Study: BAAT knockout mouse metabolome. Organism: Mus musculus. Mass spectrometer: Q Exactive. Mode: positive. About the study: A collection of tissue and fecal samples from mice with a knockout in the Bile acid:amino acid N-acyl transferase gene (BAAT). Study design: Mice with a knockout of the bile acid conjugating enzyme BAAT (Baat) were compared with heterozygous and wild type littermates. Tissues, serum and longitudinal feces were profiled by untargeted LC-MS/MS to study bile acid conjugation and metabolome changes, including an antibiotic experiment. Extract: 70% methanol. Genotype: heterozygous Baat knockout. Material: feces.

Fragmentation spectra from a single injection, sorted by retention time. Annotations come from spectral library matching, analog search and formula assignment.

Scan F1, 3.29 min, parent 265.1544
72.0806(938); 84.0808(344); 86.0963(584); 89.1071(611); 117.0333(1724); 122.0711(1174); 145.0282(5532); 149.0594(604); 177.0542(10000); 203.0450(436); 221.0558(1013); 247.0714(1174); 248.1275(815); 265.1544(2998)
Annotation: C14H20N2O3, [M+H]+: Feruloylputrescine or an isomer (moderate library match). C(N)CCCNC(=O)C=Cc1ccc(O)c(OC)c1.
Peak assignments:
- 72.0806 C4H10N+
- 89.1071 C4H13N2+
- 117.0333 C8H5O+
- 145.0282 C9H5O2+
- 149.0594 C9H9O2+
- 177.0542 C10H9O3+ (loss of C4H12N2)
- 248.1275 C14H18NO3+ (loss of NH3)
- 265.1544 C14H21N2O3+ precursor

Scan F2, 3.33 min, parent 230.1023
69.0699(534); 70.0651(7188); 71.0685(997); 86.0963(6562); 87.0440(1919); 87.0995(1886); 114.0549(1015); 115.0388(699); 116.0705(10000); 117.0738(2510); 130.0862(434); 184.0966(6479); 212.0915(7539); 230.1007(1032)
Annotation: Ion C10H16NO5+, likely [M+H]+ of C10H15NO5; structure open. Class: Carboxylic acids and derivatives. Estimated probability 0.99.
Possible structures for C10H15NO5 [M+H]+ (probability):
- 1-(4-carboxybutanoyl)pyrrolidine-2-carboxylic acid, O=C(O)CCCC(=O)N1CCCC1C(=O)O (0.16)
- CC(CC(=O)O)C(=O)N1CCCC1C(=O)O (0.16)
- 1-[(3R)-3-carboxybutanoyl]pyrrolidine-2-carboxylic acid, CC(CC(=O)N1CCCC1C(=O)O)C(=O)O (0.16)
- none of these (0.52)
Peak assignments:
- 69.0699 C5H9+
- 70.0651 C4H8N+
- 86.0963 C5H12N+
- 87.0440 C4H7O2+
- 114.0549 C5H8NO2+
- 115.0388 C5H7O3+
- 116.0705 C5H10NO2+
- 130.0862 C6H12NO2+
- 184.0966 C9H14NO3+ (loss of CH2O2)
- 212.0915 C10H14NO4+ (loss of H2O)
- 230.1007 C10H16NO5+ precursor

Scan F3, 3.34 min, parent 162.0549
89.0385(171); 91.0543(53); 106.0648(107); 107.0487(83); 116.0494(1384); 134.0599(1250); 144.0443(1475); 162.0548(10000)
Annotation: Composition C9H8NO2+; not identified further. Estimated probability 1.00.
Peak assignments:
- 89.0385 C7H5+ (loss of C2H3NO2)
- 106.0648 C7H8N+ (loss of C2O2)
- 107.0487 C7H7O+ (loss of C2HNO)
- 116.0494 C8H6N+ (loss of CH2O2)
- 134.0599 C8H8NO+ (loss of CO)
- 144.0443 C9H6NO+ (loss of H2O)
- 162.0548 C9H8NO2+ precursor

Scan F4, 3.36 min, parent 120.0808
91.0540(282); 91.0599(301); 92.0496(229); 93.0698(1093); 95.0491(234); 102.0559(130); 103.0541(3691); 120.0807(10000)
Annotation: Composition C8H10N+; not identified further. Estimated probability 1.00.
Peak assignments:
- 91.0540 C7H7+ (loss of CH3N)
- 92.0496 C6H6N+ (loss of C2H4)
- 93.0698 C7H9+ (loss of HCN)
- 103.0541 C8H7+ (loss of NH3)
- 120.0807 C8H10N+ precursor

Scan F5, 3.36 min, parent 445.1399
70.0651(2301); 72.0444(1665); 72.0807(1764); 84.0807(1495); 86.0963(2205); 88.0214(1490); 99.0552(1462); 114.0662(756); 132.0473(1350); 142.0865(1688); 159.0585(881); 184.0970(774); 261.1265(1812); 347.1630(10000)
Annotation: Ion C15H30N2O9PS+, likely [M+H]+ of C15H29N2O9PS; structure open. Estimated probability 0.94.
Peak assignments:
- 70.0651 C4H8N+
- 72.0444 C3H6NO+
- 72.0807 C4H10N+
- 84.0807 C5H10N+
- 86.0963 C5H12N+
- 88.0214 C3H6NS+
- 99.0552 C4H7N2O+
- 132.0473 C5H10NOS+
- 142.0865 C7H12NO2+
- 159.0585 C6H11N2OS+
- 184.0970 C9H14NO3+
- 261.1265 C11H21N2O3S+
- 347.1630 C15H27N2O5S+ (loss of H3PO4)

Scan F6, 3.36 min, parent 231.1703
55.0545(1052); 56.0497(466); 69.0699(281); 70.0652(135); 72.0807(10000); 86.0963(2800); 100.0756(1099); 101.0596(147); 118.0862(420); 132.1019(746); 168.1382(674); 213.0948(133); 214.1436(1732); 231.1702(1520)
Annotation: Ion C11H23N2O3+, likely [M+H]+ of C11H22N2O3; structure open. Class: Carboxylic acids and derivatives. Estimated probability 1.00.
Possible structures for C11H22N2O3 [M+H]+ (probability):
- Valylleucine, CC(C)CC(NC(=O)C(N)C(C)C)C(=O)O (0.15)
- ValylIsoleucine, CCC(C)C(NC(=O)C(N)C(C)C)C(=O)O (0.09)
- none of these (0.76)
Peak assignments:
- 55.0545 C4H7+
- 56.0497 C3H6N+
- 72.0807 C4H10N+
- 86.0963 C5H12N+
- 100.0756 C5H10NO+
- 118.0862 C5H12NO2+
- 132.1019 C6H14NO2+ (loss of C5H9NO)
- 168.1382 C10H18NO+ (loss of CH5NO2)
- 214.1436 C11H20NO3+ (loss of NH3)
- 231.1702 C11H23N2O3+ precursor

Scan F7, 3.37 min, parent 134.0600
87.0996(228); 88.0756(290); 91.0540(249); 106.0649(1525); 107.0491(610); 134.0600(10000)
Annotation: Ion C8H8NO+, likely [M+H]+ of C8H7NO; structure open. Estimated probability 0.91.
Possible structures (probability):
- 3-phenylaziridin-2-one, O=C1NC1c1ccccc1 as [M+H]+ (0.05)
- N-Methylanthranilic Acid, CNc1ccccc1C(=O)O as [M+H-H2O]+ (0.03)
- 2,7a-dihydroisoindol-1-one, O=C1NC=C2C=CC=CC12 as [M+H]+ (0.03)
- none of these (0.89)
Peak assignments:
- 91.0540 C7H7+ (loss of HNCO)
- 106.0649 C7H8N+ (loss of CO)
- 107.0491 C7H7O+ (loss of HCN)
- 134.0600 C8H8NO+ precursor

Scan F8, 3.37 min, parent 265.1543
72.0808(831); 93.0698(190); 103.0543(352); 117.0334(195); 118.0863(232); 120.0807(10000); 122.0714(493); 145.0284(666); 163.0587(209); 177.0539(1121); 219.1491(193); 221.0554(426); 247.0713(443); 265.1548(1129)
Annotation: Composition C14H21N2O3+; not identified further. Estimated probability 1.00.
Peak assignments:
- 72.0808 C4H10N+
- 120.0807 C8H10N+
- 145.0284 C9H5O2+
- 177.0539 C10H9O3+ (loss of C4H12N2)
- 265.1548 C14H21N2O3+ precursor

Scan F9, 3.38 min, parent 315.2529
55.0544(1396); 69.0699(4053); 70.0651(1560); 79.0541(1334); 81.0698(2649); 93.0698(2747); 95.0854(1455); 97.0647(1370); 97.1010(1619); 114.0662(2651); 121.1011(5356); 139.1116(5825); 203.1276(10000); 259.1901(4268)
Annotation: Level 2: Dibutyl sebacate | C18H34O4 | [M+H]+ | CCCCOC(=O)CCCCCCCCC(=O)OCCCC Isomers are not excluded.
Peak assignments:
- 55.0544 C4H7+
- 69.0699 C5H9+
- 79.0541 C6H7+
- 81.0698 C6H9+
- 93.0698 C7H9+
- 95.0854 C7H11+
- 97.0647 C6H9O+
- 97.1010 C7H13+
- 121.1011 C9H13+
- 139.1116 C9H15O+
- 203.1276 C10H19O4+
- 259.1901 C14H27O4+ (piece *OC(=O)CCCCCCCCC(=O)OCCCC)

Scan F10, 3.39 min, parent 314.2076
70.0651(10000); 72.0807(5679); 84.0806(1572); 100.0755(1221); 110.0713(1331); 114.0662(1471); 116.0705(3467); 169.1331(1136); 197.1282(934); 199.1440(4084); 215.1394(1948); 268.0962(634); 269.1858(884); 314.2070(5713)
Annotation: Ion C15H28N3O4+, likely [M+H]+ of C15H27N3O4; structure open. Estimated probability 0.98.
Possible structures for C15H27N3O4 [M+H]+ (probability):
- CC(C)C(NC(=O)CCCCN)C(=O)N1CCCC1C(=O)O (in silico) (0.17)
- Val-Val-Pro, CC(C)C(N)C(=O)NC(C(=O)N1CCCC1C(=O)O)C(C)C (0.04)
- Pro-Val-Val, CC(C)C(NC(=O)C(NC(=O)C1CCCN1)C(C)C)C(=O)O (0.03)
- none of these (0.76)
Peak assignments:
- 70.0651 C4H8N+
- 72.0807 C4H10N+
- 84.0806 C5H10N+
- 100.0755 C5H10NO+
- 110.0713 C5H8N3+
- 114.0662 C4H8N3O+
- 116.0705 C5H10NO2+
- 169.1331 C9H17N2O+
- 197.1282 C10H17N2O2+
- 199.1440 C10H19N2O2+
- 215.1394 C10H19N2O3+ (loss of C5H9NO)
- 269.1858 C14H25N2O3+ (loss of CH3NO)
- 314.2070 C15H28N3O4+ precursor

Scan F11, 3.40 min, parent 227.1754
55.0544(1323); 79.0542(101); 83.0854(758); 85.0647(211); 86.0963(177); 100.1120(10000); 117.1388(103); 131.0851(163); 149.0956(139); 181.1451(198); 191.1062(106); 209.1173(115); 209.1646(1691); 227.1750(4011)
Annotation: Composition C12H23N2O2+; not identified further. Estimated probability 1.00.
Peak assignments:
- 55.0544 C4H7+
- 83.0854 C6H11+
- 100.1120 C6H14N+
- 209.1646 C12H21N2O+ (loss of H2O)
- 227.1750 C12H23N2O2+ precursor

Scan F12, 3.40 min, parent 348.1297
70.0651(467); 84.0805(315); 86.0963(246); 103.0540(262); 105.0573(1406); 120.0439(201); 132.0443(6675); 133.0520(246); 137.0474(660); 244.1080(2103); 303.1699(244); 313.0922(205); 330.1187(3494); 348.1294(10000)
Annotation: Composition C15H18N5O5+; not identified further. This ion alone may not settle the call. Estimated probability 0.92.
Peak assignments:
- 70.0651 C4H8N+
- 84.0805 C5H10N+
- 105.0573 C7H7N+•
- 132.0443 C8H6NO+
- 244.1080 C13H14N3O2+
- 330.1187 C15H16N5O4+ (loss of H2O)
- 348.1294 C15H18N5O5+ precursor

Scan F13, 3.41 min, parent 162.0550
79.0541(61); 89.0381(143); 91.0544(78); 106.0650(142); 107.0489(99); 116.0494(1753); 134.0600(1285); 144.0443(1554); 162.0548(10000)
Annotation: Composition C9H8NO2+; not identified further. Estimated probability 1.00.
Peak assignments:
- 89.0381 C7H5+ (loss of C2H3NO2)
- 91.0544 C7H7+ (loss of C2HNO2)
- 106.0650 C7H8N+ (loss of C2O2)
- 107.0489 C7H7O+ (loss of C2HNO)
- 116.0494 C8H6N+ (loss of CH2O2)
- 134.0600 C8H8NO+ (loss of CO)
- 144.0443 C9H6NO+ (loss of H2O)
- 162.0548 C9H8NO2+ precursor

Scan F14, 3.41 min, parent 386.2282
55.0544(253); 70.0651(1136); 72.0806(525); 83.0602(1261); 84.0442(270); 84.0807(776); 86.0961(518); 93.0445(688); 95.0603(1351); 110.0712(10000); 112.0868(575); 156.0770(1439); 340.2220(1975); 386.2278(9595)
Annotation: Best ion formula, uncertain: C18H32N3O6+. Estimated probability 0.89.
Peak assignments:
- 70.0651 C4H8N+
- 72.0806 C4H10N+
- 83.0602 C4H7N2+
- 84.0807 C5H10N+
- 86.0961 C5H12N+
- 93.0445 C5H5N2+
- 95.0603 C5H7N2+
- 110.0712 C5H8N3+
- 112.0868 C5H10N3+
- 156.0770 C6H10N3O2+
- 340.2220 C17H30N3O4+ (loss of CH2O2)
- 386.2278 C18H32N3O6+ precursor

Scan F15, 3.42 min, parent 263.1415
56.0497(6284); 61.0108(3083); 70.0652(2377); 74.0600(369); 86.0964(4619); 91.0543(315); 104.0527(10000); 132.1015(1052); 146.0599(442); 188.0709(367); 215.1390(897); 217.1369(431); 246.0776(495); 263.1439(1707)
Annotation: Ion C11H23N2O3S+, likely [M+H]+ of C11H22N2O3S; structure open. Class: Carboxylic acids and derivatives. Estimated probability 0.99.
Possible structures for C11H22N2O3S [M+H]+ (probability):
- methionylisoleucine, CCC(C)C(NC(=O)C(N)CCSC)C(=O)O (0.30)
- Met-Leu, CSCCC(N)C(=O)NC(CC(C)C)C(=O)O (0.17)
- none of these (0.53)
Peak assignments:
- 56.0497 C3H6N+
- 61.0108 C2H5S+
- 70.0652 C4H8N+
- 86.0964 C5H12N+
- 104.0527 C4H10NS+
- 132.1015 C6H14NO2+
- 215.1390 C10H19N2O3+ (loss of CH4S)
- 217.1369 C10H21N2OS+ (loss of CH2O2)
- 263.1439 C11H23N2O3S+ precursor

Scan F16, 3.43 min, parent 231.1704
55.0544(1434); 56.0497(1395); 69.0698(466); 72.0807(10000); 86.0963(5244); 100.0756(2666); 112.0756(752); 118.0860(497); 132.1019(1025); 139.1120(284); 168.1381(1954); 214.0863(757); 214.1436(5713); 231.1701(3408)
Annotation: Ion C11H23N2O3+, likely [M+H]+ of C11H22N2O3; structure open. Class: Carboxylic acids and derivatives. Estimated probability 0.99.
Possible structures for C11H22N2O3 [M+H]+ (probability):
- Valylleucine, CC(C)CC(NC(=O)C(N)C(C)C)C(=O)O (0.15)
- ValylIsoleucine, CCC(C)C(NC(=O)C(N)C(C)C)C(=O)O (0.09)
- none of these (0.76)
Peak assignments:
- 55.0544 C4H7+
- 56.0497 C3H6N+
- 69.0698 C5H9+
- 72.0807 C4H10N+
- 86.0963 C5H12N+
- 100.0756 C5H10NO+
- 112.0756 C6H10NO+
- 118.0860 C5H12NO2+
- 132.1019 C6H14NO2+ (loss of C5H9NO)
- 168.1381 C10H18NO+ (loss of CH5NO2)
- 214.1436 C11H20NO3+ (loss of NH3)
- 231.1701 C11H23N2O3+ precursor

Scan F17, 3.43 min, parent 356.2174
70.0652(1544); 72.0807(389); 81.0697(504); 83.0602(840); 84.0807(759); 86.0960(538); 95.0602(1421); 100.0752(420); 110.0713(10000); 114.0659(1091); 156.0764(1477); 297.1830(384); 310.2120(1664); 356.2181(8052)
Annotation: Ion C17H30N3O5+, likely [M+H]+ of C17H29N3O5; structure open. Class: Carboxylic acids and derivatives. Estimated probability 0.87.
Peak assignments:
- 70.0652 C4H8N+
- 81.0697 C6H9+
- 83.0602 C4H7N2+
- 84.0807 C5H10N+
- 86.0960 C5H12N+
- 95.0602 C5H7N2+
- 100.0752 C5H10NO+
- 110.0713 C5H8N3+
- 114.0659 C4H8N3O+
- 156.0764 C6H10N3O2+
- 310.2120 C16H28N3O3+ (loss of CH2O2)
- 356.2181 C17H30N3O5+ precursor

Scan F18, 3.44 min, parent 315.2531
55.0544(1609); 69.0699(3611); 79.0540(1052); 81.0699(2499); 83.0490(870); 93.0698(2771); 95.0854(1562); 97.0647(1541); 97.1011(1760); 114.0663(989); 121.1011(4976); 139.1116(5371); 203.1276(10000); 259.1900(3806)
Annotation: [M+H]+ of Dibutyl sebacate (C18H34O4); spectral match. CCCCOC(=O)CCCCCCCCC(=O)OCCCC A positional isomer or stereoisomer could give the same spectrum.
Peak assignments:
- 55.0544 C4H7+
- 69.0699 C5H9+
- 79.0540 C6H7+
- 81.0699 C6H9+
- 83.0490 C5H7O+
- 93.0698 C7H9+
- 95.0854 C7H11+
- 97.0647 C6H9O+
- 97.1011 C7H13+
- 121.1011 C9H13+
- 139.1116 C9H15O+
- 203.1276 C10H19O4+
- 259.1900 C14H27O4+ (piece *OC(=O)CCCCCCCCC(=O)OCCCC)

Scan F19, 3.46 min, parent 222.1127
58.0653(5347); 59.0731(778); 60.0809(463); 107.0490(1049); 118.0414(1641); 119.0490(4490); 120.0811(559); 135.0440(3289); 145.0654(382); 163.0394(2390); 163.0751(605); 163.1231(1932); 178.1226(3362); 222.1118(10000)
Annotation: Composition C12H16NO3+; not identified further. Estimated probability 1.00.
Peak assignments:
- 58.0653 C3H8N+
- 60.0809 C3H10N+
- 107.0490 C7H7O+
- 118.0414 C8H6O+•
- 119.0490 C8H7O+
- 120.0811 C8H10N+
- 135.0440 C8H7O2+ (loss of C4H9NO)
- 145.0654 C10H9O+ (loss of C2H7NO2)
- 163.0394 C9H7O3+ (loss of C3H9N)
- 163.0751 C10H11O2+ (loss of C2H5NO)
- 178.1226 C11H16NO+ (loss of CO2)
- 222.1118 C12H16NO3+ precursor

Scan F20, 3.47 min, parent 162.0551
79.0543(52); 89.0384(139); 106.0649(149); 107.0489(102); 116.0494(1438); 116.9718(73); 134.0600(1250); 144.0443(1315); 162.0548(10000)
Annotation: Composition C9H8NO2+; not identified further. Class: Quinolines and derivatives. May be an in-source fragment. Estimated probability 1.00.
Peak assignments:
- 89.0384 C7H5+ (loss of C2H3NO2)
- 106.0649 C7H8N+ (loss of C2O2)
- 107.0489 C7H7O+ (loss of C2HNO)
- 116.0494 C8H6N+ (loss of CH2O2)
- 134.0600 C8H8NO+ (loss of CO)
- 144.0443 C9H6NO+ (loss of H2O)
- 162.0548 C9H8NO2+ precursor

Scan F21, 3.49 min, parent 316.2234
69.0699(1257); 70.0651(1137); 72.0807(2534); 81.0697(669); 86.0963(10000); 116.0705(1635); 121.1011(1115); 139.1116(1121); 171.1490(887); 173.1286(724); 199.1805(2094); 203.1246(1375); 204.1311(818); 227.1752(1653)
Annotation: Ion C15H30N3O4+, likely [M+H]+ of C15H29N3O4; structure open. Estimated probability 0.97.
Peak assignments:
- 69.0699 C5H9+
- 70.0651 C4H8N+
- 72.0807 C4H10N+
- 81.0697 C6H9+
- 86.0963 C5H12N+
- 116.0705 C5H10NO2+
- 121.1011 C9H13+
- 139.1116 C9H15O+
- 171.1490 C9H19N2O+
- 173.1286 C8H17N2O2+
- 199.1805 C11H23N2O+
- 227.1752 C12H23N2O2+ (loss of C3H7NO2)

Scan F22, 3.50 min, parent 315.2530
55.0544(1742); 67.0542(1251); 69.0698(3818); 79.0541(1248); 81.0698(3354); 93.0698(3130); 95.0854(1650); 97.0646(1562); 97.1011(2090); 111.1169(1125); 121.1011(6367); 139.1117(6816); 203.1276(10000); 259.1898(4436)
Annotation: Dibutyl sebacate, C18H34O4, [M+H]+, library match (level 2). SMILES CCCCOC(=O)CCCCCCCCC(=O)OCCCC No standard was run, so an isomer is possible.
Peak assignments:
- 55.0544 C4H7+
- 67.0542 C5H7+
- 69.0698 C5H9+
- 79.0541 C6H7+
- 81.0698 C6H9+
- 93.0698 C7H9+
- 95.0854 C7H11+
- 97.0646 C6H9O+
- 97.1011 C7H13+
- 111.1169 C8H15+
- 121.1011 C9H13+
- 139.1117 C9H15O+
- 203.1276 C10H19O4+
- 259.1898 C14H27O4+ (piece *OC(=O)CCCCCCCCC(=O)OCCCC)

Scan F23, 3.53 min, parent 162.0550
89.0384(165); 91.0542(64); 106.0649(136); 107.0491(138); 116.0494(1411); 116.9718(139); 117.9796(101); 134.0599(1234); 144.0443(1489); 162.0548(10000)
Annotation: Composition C9H8NO2+; not identified further. May be an in-source fragment. Estimated probability 1.00.
Peak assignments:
- 89.0384 C7H5+ (loss of C2H3NO2)
- 91.0542 C7H7+ (loss of C2HNO2)
- 106.0649 C7H8N+ (loss of C2O2)
- 107.0491 C7H7O+ (loss of C2HNO)
- 116.0494 C8H6N+ (loss of CH2O2)
- 134.0599 C8H8NO+ (loss of CO)
- 144.0443 C9H6NO+ (loss of H2O)
- 162.0548 C9H8NO2+ precursor

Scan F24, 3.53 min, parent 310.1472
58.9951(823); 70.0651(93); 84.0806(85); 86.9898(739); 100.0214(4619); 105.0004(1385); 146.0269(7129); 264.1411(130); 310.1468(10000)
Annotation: C16H24NO3S+ fits the precursor and fragments; [M+H]+ of C16H23NO3S. Structure not assigned.
Peak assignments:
- 58.9951 C2H3S+
- 86.9898 C3H3OS+
- 100.0214 C4H6NS+
- 105.0004 C3H5O2S+
- 146.0269 C5H8NO2S+
- 310.1468 C16H24NO3S+ precursor

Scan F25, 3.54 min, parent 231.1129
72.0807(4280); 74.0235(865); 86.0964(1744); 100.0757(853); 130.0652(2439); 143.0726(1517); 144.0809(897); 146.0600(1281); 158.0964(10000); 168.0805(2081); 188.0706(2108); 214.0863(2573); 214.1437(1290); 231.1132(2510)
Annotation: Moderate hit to Tetrahydroharman-3-carboxylic acid, CC1NC(C(=O)O)Cc2c1[nH]c1ccccc21; C13H14N2O2 as [M+H]+. The formula is firmer than the structure.
Peak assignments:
- 74.0235 C2H4NO2+
- 130.0652 C9H8N+
- 143.0726 C10H9N+•
- 144.0809 C10H10N+ (loss of C3H5NO2)
- 146.0600 C9H8NO+ (loss of C4H7NO)
- 158.0964 C11H12N+ (loss of C2H3NO2)
- 168.0805 C12H10N+ (loss of CH5NO2)
- 188.0706 C11H10NO2+ (loss of C2H5N)
- 214.0863 C13H12NO2+ (loss of NH3)
- 231.1132 C13H15N2O2+ precursor

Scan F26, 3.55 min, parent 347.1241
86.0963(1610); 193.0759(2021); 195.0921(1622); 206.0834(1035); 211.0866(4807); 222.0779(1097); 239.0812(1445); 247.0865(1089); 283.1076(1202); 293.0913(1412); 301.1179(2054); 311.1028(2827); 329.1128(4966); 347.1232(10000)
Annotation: Ion C17H19N2O6+, likely [M+H]+ of C17H18N2O6; structure open. Estimated probability 0.90.
Possible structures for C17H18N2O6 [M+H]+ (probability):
- O=C(O)c1cc2c([nH]c3ccccc32)c(C(O)CC(O)C(O)CO)n1 (in silico) (0.18)
- none of these (0.82)
Peak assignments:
- 86.0963 C5H12N+
- 193.0759 C13H9N2+
- 195.0921 C13H11N2+
- 206.0834 C14H10N2+•
- 211.0866 C13H11N2O+
- 222.0779 C14H10N2O+•
- 239.0812 C14H11N2O2+
- 247.0865 C16H11N2O+
- 283.1076 C16H15N2O3+ (loss of CH2O2 + H2O)
- 293.0913 C17H13N2O3+ (loss of 3 H2O)
- 301.1179 C16H17N2O4+ (loss of CH2O2)
- 311.1028 C17H15N2O4+ (loss of 2 H2O)
- 329.1128 C17H17N2O5+ (loss of H2O)
- 347.1232 C17H19N2O6+ precursor

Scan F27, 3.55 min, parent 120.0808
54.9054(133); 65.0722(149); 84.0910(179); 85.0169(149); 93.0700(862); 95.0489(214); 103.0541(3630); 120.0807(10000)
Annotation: Composition C8H10N+; not identified further. May be an in-source fragment. Estimated probability 1.00.
Peak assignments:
- 93.0700 C7H9+ (loss of HCN)
- 103.0541 C8H7+ (loss of NH3)
- 120.0807 C8H10N+ precursor

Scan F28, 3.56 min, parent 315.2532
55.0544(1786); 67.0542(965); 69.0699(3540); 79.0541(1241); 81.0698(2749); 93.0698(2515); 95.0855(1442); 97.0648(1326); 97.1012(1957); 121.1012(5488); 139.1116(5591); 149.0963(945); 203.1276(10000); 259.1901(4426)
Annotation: Level 2: Dibutyl sebacate | C18H34O4 | [M+H]+ | CCCCOC(=O)CCCCCCCCC(=O)OCCCC.
Peak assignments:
- 55.0544 C4H7+
- 67.0542 C5H7+
- 69.0699 C5H9+
- 79.0541 C6H7+
- 81.0698 C6H9+
- 93.0698 C7H9+
- 95.0855 C7H11+
- 97.0648 C6H9O+
- 97.1012 C7H13+
- 121.1012 C9H13+
- 139.1116 C9H15O+
- 149.0963 C10H13O+
- 203.1276 C10H19O4+
- 259.1901 C14H27O4+ (piece *OC(=O)CCCCCCCCC(=O)OCCCC)

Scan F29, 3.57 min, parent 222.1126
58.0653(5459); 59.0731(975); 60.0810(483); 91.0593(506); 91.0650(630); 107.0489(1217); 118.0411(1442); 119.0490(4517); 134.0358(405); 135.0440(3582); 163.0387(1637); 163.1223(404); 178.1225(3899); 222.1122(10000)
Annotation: Composition C12H16NO3+; not identified further. Estimated probability 1.00.
Peak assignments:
- 58.0653 C3H8N+
- 60.0810 C3H10N+
- 107.0489 C7H7O+
- 118.0411 C8H6O+•
- 119.0490 C8H7O+
- 135.0440 C8H7O2+ (loss of C4H9NO)
- 163.0387 C9H7O3+ (loss of C3H9N)
- 178.1225 C11H16NO+ (loss of CO2)
- 222.1122 C12H16NO3+ precursor

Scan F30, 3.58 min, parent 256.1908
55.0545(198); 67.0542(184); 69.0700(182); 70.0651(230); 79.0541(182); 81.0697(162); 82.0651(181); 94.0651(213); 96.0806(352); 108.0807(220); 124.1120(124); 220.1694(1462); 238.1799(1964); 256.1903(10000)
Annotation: Composition C14H26NO3+; not identified further. Estimated probability 1.00.
Peak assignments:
- 55.0545 C4H7+
- 67.0542 C5H7+
- 69.0700 C5H9+
- 70.0651 C4H8N+
- 79.0541 C6H7+
- 81.0697 C6H9+
- 82.0651 C5H8N+
- 94.0651 C6H8N+
- 96.0806 C6H10N+
- 108.0807 C7H10N+
- 124.1120 C8H14N+
- 220.1694 C14H22NO+ (loss of 2 H2O)
- 238.1799 C14H24NO2+ (loss of H2O)
- 256.1903 C14H26NO3+ precursor

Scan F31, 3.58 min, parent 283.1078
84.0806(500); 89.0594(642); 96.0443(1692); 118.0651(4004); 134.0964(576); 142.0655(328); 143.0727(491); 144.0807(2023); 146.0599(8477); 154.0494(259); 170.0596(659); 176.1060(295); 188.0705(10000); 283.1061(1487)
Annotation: Composition C16H15N2O3+; not identified further. Estimated probability 0.94.
Possible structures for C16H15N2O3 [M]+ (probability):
- O=C(O)C(Cc1c[nH]c2ccccc12)[n+]1cccc(O)c1 (in silico) (0.23)
- none of these (0.77)
Peak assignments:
- 96.0443 C5H6NO+
- 118.0651 C8H8N+
- 144.0807 C10H10N+
- 146.0599 C9H8NO+
- 170.0596 C11H8NO+
- 188.0705 C11H10NO2+ (loss of C5H5NO)
- 283.1061 C16H15N2O3+ precursor

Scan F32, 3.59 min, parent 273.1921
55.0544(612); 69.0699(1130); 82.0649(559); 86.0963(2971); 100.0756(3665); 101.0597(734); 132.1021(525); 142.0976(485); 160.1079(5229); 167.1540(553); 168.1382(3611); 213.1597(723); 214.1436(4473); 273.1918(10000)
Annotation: Ion C12H25N4O3+, likely [M+H]+ of C12H24N4O3; structure open. Estimated probability 0.99.
Possible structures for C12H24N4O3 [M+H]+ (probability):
- CCC(C)C(NC(=O)CCCCNC(=N)N)C(=O)O (in silico) (0.18)
- CC(C)CC(NC(=O)CCCCNC(=N)N)C(=O)O (in silico) (0.04)
- none of these (0.78)
Peak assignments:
- 55.0544 C4H7+
- 69.0699 C5H9+
- 82.0649 C5H8N+
- 86.0963 C5H12N+
- 100.0756 C5H10NO+
- 101.0597 C5H9O2+
- 132.1021 C6H14NO2+
- 142.0976 C6H12N3O+
- 160.1079 C6H14N3O2+
- 167.1540 C10H19N2+
- 168.1382 C10H18NO+
- 213.1597 C11H21N2O2+ (loss of CH4N2O)
- 214.1436 C11H20NO3+ (loss of CH5N3)
- 273.1918 C12H25N4O3+ precursor

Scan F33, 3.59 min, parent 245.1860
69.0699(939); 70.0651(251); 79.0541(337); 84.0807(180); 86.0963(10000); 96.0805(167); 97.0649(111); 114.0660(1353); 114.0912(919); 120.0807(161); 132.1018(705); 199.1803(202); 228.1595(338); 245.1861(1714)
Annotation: Ion C12H25N2O3+, likely [M+H]+ of C12H24N2O3; structure open. Estimated probability 0.99.
Possible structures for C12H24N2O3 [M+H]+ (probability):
- 2-(6-aminohexanoylamino)-3-methylpentanoic acid, CCC(C)C(NC(=O)CCCCCN)C(=O)O (0.15)
- 2-(6-aminohexanoylamino)-4-methylpentanoic acid, CC(C)CC(NC(=O)CCCCCN)C(=O)O (0.11)
- Leucylleucine, CC(C)CC(N)C(=O)NC(CC(C)C)C(=O)O (0.03)
- none of these (0.71)
Peak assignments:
- 69.0699 C5H9+
- 86.0963 C5H12N+
- 114.0912 C6H12NO+
- 132.1018 C6H14NO2+
- 245.1861 C12H25N2O3+ precursor
